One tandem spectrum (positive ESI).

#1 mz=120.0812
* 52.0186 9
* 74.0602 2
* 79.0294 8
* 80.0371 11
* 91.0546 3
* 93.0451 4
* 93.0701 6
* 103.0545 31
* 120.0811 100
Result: The ion is C8H10N+. Retention 9.0 min.

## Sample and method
Organism or sample type: Mus musculus
Acquired on: Q Exactive
Data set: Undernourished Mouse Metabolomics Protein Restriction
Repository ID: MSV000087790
